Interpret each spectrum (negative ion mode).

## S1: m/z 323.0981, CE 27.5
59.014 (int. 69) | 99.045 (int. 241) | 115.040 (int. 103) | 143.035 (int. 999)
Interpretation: Composition C12H19O10-; not identified further.
Fragment ions: 59.014 C2H3O2- | 99.045 C5H7O2- | 115.040 C5H7O3- | 143.035 C6H7O4-

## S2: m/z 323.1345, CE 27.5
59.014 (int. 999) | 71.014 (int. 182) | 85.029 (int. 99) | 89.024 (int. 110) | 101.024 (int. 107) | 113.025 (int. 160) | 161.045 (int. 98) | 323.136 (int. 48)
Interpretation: Likely formula C13H24O9 ([M-H]-, ion C13H23O9-).
Fragment ions: 59.014 C2H3O2- | 71.014 C3H3O2- | 85.029 C4H5O2- | 89.024 C3H5O3- | 101.024 C4H5O3- | 113.025 C5H5O3- | 161.045 C6H9O5- | 323.136 C13H23O9- (precursor)

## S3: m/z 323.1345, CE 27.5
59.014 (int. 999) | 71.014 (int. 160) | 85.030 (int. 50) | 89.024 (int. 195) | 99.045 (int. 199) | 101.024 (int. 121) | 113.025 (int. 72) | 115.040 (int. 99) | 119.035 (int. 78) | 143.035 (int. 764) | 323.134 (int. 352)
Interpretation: Composition C13H23O9-; not identified further.
Fragment ions: 59.014 C2H3O2- | 71.014 C3H3O2- | 85.030 C4H5O2- | 89.024 C3H5O3- | 99.045 C5H7O2- | 101.024 C4H5O3- | 113.025 C5H5O3- | 115.040 C5H7O3- | 119.035 C4H7O4- | 143.035 C6H7O4- | 323.134 C13H23O9- (precursor)

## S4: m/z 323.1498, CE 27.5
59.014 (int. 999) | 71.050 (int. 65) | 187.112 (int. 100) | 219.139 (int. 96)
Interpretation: Composition C17H23O6-; not identified further.
Fragment ions: 59.014 C2H3O2- | 71.050 C4H7O- | 187.112 C13H15O- | 219.139 C14H19O2-

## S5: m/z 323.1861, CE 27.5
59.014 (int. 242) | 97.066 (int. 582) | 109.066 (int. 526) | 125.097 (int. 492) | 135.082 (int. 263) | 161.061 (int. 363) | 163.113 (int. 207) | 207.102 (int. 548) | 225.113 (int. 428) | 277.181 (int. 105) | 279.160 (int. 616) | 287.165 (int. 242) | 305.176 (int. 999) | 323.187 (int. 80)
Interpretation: Composition C18H27O5-; not identified further.
Fragment ions: 59.014 C2H3O2- | 97.066 C6H9O- | 109.066 C7H9O- | 125.097 C8H13O- | 135.082 C9H11O- | 161.061 C10H9O2- | 163.113 C11H15O- | 207.102 C12H15O3- | 225.113 C12H17O4- loss of C6H10O | 277.181 C17H25O3- loss of CH2O2 | 279.160 C16H23O4- loss of C2H4O | 287.165 C18H23O3- loss of 2 H2O | 305.176 C18H25O4- loss of H2O | 323.187 C18H27O5- (precursor)

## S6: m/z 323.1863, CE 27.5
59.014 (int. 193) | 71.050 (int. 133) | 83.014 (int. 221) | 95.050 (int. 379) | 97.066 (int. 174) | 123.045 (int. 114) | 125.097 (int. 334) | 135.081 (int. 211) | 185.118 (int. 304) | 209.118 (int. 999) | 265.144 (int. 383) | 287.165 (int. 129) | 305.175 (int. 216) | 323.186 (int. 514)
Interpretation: Composition C18H27O5-; not identified further.
Fragment ions: 59.014 C2H3O2- | 71.050 C4H7O- | 83.014 C4H3O2- | 95.050 C6H7O- | 97.066 C6H9O- | 123.045 C7H7O2- | 125.097 C8H13O- | 135.081 C9H11O- | 185.118 C10H17O3- | 209.118 C12H17O3- | 265.144 C15H21O4- loss of C3H6O | 287.165 C18H23O3- loss of 2 H2O | 305.175 C18H25O4- loss of H2O | 323.186 C18H27O5- (precursor)

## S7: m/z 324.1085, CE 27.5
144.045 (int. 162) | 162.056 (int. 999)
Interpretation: Likely formula C15H19NO7 ([M-H]-, ion C15H18NO7-).
Fragment ions: 144.045 C9H6NO- | 162.056 C9H8NO2-

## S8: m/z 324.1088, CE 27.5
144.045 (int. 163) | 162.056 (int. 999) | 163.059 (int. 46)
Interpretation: Likely formula C15H19NO7 ([M-H]-, ion C15H18NO7-).
Fragment ions: 144.045 C9H6NO- | 162.056 C9H8NO2-

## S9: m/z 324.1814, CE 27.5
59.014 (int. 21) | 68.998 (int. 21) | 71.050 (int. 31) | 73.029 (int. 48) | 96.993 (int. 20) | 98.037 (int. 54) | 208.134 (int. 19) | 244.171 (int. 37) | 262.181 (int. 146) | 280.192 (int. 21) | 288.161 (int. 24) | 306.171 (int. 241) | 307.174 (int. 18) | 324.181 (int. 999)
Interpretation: Composition C17H26NO5-; not identified further.
Fragment ions: 59.014 C2H3O2- | 68.998 C3HO2- | 71.050 C4H7O- | 73.029 C3H5O2- | 96.993 C4HO3- | 208.134 C12H18NO2- | 244.171 C16H22NO- loss of CH4O4 | 262.181 C16H24NO2- loss of CH2O3 | 280.192 C16H26NO3- loss of CO2 | 288.161 C17H22NO3- loss of 2 H2O | 306.171 C17H24NO4- loss of H2O | 324.181 C17H26NO5- (precursor)

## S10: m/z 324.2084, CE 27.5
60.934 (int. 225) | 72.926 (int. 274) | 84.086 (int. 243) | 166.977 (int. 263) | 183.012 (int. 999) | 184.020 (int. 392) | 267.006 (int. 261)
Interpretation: Unassigned.

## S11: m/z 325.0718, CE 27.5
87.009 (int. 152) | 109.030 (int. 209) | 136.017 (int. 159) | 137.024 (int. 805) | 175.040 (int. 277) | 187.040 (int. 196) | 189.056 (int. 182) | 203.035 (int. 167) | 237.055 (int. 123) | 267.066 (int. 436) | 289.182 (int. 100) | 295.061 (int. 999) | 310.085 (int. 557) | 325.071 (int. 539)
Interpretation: Likely formula C18H14O6 ([M-H]-, ion C18H13O6-).
Fragment ions: 87.009 C3H3O3- | 109.030 C6H5O2- | 136.017 C7H4O3-• | 137.024 C7H5O3- | 175.040 C10H7O3- | 187.040 C11H7O3- | 189.056 C11H9O3- | 203.035 C11H7O4- | 237.055 C15H9O3- loss of C3H4O3 | 267.066 C16H11O4- loss of C2H2O2 | 295.061 C17H11O5- loss of CH2O | 325.071 C18H13O6- (precursor)

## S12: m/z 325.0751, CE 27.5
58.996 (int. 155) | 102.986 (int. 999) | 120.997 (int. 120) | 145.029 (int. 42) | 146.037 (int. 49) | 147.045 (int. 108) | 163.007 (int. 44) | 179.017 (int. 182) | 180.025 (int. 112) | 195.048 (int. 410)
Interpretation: Likely formula C15H18O6S ([M-H]-, ion C15H17O6S-).
Fragment ions: 58.996 C2H3S- | 102.986 C3H3O2S- | 120.997 C3H5O3S- | 145.029 C9H5O2- | 147.045 C9H7O2- | 163.007 C5H7O4S- | 179.017 C9H7O2S- | 180.025 C9H8O2S-• | 195.048 C10H11O2S-
Possible structures for C15H18O6S [M-H]- (probability): COc1cc(C=CCSCC(OC(C)=O)C(=O)O)ccc1O (in silico) 15% | something else 85%

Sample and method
Species named by the depositors: Stemona japonica
Mass spectrometer: Q Exactive
Data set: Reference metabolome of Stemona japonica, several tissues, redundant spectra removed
